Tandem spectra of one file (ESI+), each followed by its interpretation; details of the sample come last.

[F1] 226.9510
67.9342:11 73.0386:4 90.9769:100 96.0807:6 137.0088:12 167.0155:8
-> No annotation.

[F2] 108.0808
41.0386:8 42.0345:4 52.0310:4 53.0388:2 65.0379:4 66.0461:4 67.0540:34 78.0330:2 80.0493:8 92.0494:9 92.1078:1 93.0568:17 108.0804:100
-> Assigned ions: 92.0494 C6H6N+, 80.0493 C5H6N+, 67.0540 C5H7+, 41.0386 C3H5+. Neutral formula C7H9N ([M+H]+); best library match 2,6-Dimethylpyridine, SMILES c1(C)cccc(C)n1. Class: Pyridines and derivatives.

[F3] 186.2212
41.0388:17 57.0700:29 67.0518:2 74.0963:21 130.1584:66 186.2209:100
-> Ion formula C12H28N+; adduct and structure open. Likely class: Organonitrogen compounds. (p = 1.00).

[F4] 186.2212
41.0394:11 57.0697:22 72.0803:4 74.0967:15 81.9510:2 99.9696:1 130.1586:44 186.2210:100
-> Ion formula C12H28N+; adduct and structure open. Likely class: Organonitrogen compounds. (p = 1.00).

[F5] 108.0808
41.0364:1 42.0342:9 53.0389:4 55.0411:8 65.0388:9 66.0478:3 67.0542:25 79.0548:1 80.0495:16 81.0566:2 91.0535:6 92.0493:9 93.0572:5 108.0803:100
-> Tentative: 2,6-Dimethylpyridine (C7H9N, [M+H]+), Cc1cccc(C)n1, or a close isomer. Belongs to Pyridines and derivatives.

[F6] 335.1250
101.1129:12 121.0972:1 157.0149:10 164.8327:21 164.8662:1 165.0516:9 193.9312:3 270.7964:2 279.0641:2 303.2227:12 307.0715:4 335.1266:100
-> Unknown.

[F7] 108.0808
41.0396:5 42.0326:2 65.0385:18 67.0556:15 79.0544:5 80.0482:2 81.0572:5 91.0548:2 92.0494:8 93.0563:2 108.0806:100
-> Level 2: 2,6-Dimethylpyridine | C7H9N | [M+H]+ | Cc1cccc(C)n1 Ambiguous: 3,5-Dimethylpyridine (Cc1cncc(C)c1) fits too. Belongs to Pyridines and derivatives.

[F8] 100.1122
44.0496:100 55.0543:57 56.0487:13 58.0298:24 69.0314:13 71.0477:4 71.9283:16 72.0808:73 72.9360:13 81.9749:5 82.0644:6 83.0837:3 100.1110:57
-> Likely formula C6H13N ([M+H]+, ion C6H14N+). (p = 0.97).
Chance of each structure for C6H13N [M+H]+: CC1CCCCN1: 13%; Cyclohexylamine, NC1CCCCC1: 6%; 2,5-dimethylpyrrolidine, CC1CCC(C)N1: 3%; none of these: 78%

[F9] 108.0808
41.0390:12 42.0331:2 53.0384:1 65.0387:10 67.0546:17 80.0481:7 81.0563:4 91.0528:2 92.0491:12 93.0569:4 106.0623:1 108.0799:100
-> Main product ions: 92.0491 C6H6N+, 67.0546 C5H7+, 65.0387 C5H5+, 42.0331 C2H4N+, 41.0390 C3H5+. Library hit: 2,6-Dimethylpyridine; C7H9N; [M+H]+; Cc1cccc(C)n1. Class: Pyridines and derivatives.

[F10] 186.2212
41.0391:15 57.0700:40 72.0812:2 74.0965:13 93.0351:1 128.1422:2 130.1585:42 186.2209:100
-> Ion formula C12H28N+; adduct and structure open. Likely class: Organonitrogen compounds. (p = 1.00).

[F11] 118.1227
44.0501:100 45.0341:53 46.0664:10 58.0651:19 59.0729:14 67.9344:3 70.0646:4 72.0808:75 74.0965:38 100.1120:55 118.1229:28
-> The precursor loses H2O (water) to 100.1120. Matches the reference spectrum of N,N-Diethylethanolamine. Formula C6H15NO, ion [M+H]+, structure CCN(CC)CCO. (Organic nitrogen compounds / Organonitrogen compounds).

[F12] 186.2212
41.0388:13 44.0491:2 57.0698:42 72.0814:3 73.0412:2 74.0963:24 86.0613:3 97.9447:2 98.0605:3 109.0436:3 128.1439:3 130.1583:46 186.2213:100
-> Ion formula C12H28N+; adduct and structure open. Likely class: Organonitrogen compounds. (p = 1.00).

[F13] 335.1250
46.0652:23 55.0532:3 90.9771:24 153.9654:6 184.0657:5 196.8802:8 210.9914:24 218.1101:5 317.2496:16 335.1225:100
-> Unknown.

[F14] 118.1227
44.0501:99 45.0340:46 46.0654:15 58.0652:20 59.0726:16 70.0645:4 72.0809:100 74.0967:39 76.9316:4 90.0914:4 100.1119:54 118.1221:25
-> Main product ions: 100.1119 C6H14N+, 72.0809 C4H10N+, 45.0340 C2H5O+, 44.0501 C2H6N+. C6H15NO, seen as [M+H]+. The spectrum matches N,N-Diethylethanolamine, CCN(CC)CCO (MSI level 2). Compound class: Organic nitrogen compounds / Organonitrogen compounds.

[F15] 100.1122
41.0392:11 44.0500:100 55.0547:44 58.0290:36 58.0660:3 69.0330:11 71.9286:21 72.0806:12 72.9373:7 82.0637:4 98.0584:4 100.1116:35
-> Likely formula C6H13N ([M+H]+, ion C6H14N+). (p = 0.97).
Chance of each structure for C6H13N [M+H]+: CC1CCCCN1: 13%; Cyclohexylamine, NC1CCCCC1: 6%; 2,5-dimethylpyrrolidine, CC1CCC(C)N1: 3%; none of these: 78%

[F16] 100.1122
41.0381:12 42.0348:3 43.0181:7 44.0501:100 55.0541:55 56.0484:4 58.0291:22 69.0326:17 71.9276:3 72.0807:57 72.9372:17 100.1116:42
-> Fragment formulas: 72.0807 C4H10N+, 44.0501 C2H6N+. Likely formula C6H13N ([M+H]+, ion C6H14N+). (p = 0.97).
Chance of each structure for C6H13N [M+H]+: CC1CCCCN1: 13%; Cyclohexylamine, NC1CCCCC1: 6%; 2,5-dimethylpyrrolidine, CC1CCC(C)N1: 3%; none of these: 78%

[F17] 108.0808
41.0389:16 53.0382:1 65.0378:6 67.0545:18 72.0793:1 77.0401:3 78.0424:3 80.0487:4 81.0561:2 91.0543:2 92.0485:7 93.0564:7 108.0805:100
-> Tentative: 2,6-Dimethylpyridine (C7H9N, [M+H]+), c1cc(C)nc(C)c1, or a close isomer. Compound class: Pyridines and derivatives.

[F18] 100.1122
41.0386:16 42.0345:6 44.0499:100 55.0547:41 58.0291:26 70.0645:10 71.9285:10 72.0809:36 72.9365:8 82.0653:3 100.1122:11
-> Assigned ions: 55.0547 C4H7+, 44.0499 C2H6N+. Likely formula C6H13N ([M+H]+, ion C6H14N+). (p = 0.97).
Chance of each structure for C6H13N [M+H]+: CC1CCCCN1: 13%; Cyclohexylamine, NC1CCCCC1: 6%; 2,5-dimethylpyrrolidine, CC1CCC(C)N1: 3%; none of these: 78%

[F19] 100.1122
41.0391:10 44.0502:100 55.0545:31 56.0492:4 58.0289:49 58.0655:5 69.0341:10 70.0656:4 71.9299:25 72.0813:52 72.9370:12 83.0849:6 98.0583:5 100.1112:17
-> Main product ions: 72.0813 C4H10N+, 55.0545 C4H7+, 44.0502 C2H6N+. Likely formula C6H13N ([M+H]+, ion C6H14N+). (p = 0.97).
Chance of each structure for C6H13N [M+H]+: CC1CCCCN1: 13%; Cyclohexylamine, NC1CCCCC1: 6%; 2,5-dimethylpyrrolidine, CC1CCC(C)N1: 3%; none of these: 78%

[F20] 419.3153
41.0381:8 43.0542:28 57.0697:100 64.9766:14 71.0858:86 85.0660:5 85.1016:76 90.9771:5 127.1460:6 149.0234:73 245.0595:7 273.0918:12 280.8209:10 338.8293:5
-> Fragments: 71.0858 C5H11+, 57.0697 C4H9+. [M+H]+ of Bis(3,5,5-trimethylhexyl) phthalate (C26H42O4); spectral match. CC(CCOC(=O)c1ccccc1C(=O)OCCC(C)CC(C)(C)C)CC(C)(C)C Could also be Maxacalcitol (C=C1C(=CC=C2CCCC3(C)C2CCC3C(C)OCCC(C)(C)O)CC(O)CC1O).

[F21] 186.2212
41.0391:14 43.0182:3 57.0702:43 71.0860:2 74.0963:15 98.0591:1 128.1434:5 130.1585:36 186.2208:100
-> Ion formula C12H28N+; adduct and structure open. Likely class: Organonitrogen compounds. (p = 1.00).

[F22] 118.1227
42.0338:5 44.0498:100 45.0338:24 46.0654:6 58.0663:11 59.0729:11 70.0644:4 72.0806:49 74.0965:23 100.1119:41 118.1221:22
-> Neutral losses: H2O (water) to 100.1119. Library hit: N,N-Diethylethanolamine; C6H15NO; [M+H]+; CCN(CC)CCO. (Organonitrogen compounds).

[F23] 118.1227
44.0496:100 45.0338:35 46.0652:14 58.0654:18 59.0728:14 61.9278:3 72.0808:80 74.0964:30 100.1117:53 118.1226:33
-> C6H15NO, seen as [M+H]+. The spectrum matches N,N-Diethylethanolamine, CCN(CC)CCO (MSI level 2). (Organic nitrogen compounds > Organonitrogen compounds).

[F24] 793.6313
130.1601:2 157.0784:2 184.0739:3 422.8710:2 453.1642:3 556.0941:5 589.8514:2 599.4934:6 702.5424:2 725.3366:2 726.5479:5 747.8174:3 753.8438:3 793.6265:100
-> Unassigned.

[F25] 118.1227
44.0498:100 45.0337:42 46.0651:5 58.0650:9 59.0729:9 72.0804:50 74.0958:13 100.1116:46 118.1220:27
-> Putatively N,N-Diethylethanolamine (C6H15NO, [M+H]+): CCN(CC)CCO. Compound class: Organic nitrogen compounds / Organonitrogen compounds.

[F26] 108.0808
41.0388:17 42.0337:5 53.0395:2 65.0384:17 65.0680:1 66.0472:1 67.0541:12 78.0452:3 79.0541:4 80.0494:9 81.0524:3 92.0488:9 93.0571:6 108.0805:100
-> [M+H]+ of 2,6-Dimethylpyridine (C7H9N); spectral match. Cc1cccc(C)n1. Belongs to Pyridines and derivatives.

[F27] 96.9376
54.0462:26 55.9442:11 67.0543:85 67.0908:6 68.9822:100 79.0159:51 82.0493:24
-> Unknown.

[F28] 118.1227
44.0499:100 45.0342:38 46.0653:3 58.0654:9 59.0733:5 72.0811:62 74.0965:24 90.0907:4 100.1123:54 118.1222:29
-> The precursor loses H2O (water) to 100.1123, C4H11N (diethylamine) to 45.0342. [M+H]+, C6H15NO, CCN(CC)CCO, N,N-Diethylethanolamine [level 2]. Belongs to Organonitrogen compounds.

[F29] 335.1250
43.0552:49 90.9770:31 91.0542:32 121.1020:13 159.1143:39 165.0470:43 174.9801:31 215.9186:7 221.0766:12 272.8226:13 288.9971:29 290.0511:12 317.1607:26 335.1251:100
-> Not annotated.

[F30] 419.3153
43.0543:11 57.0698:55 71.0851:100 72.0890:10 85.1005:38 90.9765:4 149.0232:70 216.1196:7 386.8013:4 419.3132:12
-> Fragments: 149.0232 C8H5O3+, 85.1005 C6H13+, 71.0851 C5H11+, 57.0698 C4H9+. Level 2: Bis(3,5,5-trimethylhexyl) phthalate | C26H42O4 | [M+H]+ | CC(CCOC(=O)c1ccccc1C(=O)OCCC(C)CC(C)(C)C)CC(C)(C)C The spectrum does not separate it from Maxacalcitol (C=C1C(=CC=C2CCCC3(C)C2CCC3C(C)OCCC(C)(C)O)CC(O)CC1O).

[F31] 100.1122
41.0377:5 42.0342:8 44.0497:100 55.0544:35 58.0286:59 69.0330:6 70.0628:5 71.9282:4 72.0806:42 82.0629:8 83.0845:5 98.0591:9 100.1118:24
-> Fragment formulas: 72.0806 C4H10N+, 55.0544 C4H7+, 44.0497 C2H6N+, 42.0342 C2H4N+. Likely formula C6H13N ([M+H]+, ion C6H14N+). (p = 0.97).
Chance of each structure for C6H13N [M+H]+: CC1CCCCN1: 13%; Cyclohexylamine, NC1CCCCC1: 6%; 2,5-dimethylpyrrolidine, CC1CCC(C)N1: 3%; none of these: 78%

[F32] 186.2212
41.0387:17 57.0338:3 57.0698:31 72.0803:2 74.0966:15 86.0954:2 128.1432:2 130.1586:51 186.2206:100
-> Ion formula C12H28N+; adduct and structure open. Likely class: Organonitrogen compounds. (p = 1.00).

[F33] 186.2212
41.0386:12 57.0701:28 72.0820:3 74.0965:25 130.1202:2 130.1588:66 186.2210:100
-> Fragment formulas: 130.1588 C8H20N+, 74.0965 C4H12N+, 57.0701 C4H9+. Ion formula C12H28N+; adduct and structure open. Likely class: Organonitrogen compounds. (p = 1.00).

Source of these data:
Sample origin: Homo sapiens
Instrument: 6545 Q-TOF LC/MS
Data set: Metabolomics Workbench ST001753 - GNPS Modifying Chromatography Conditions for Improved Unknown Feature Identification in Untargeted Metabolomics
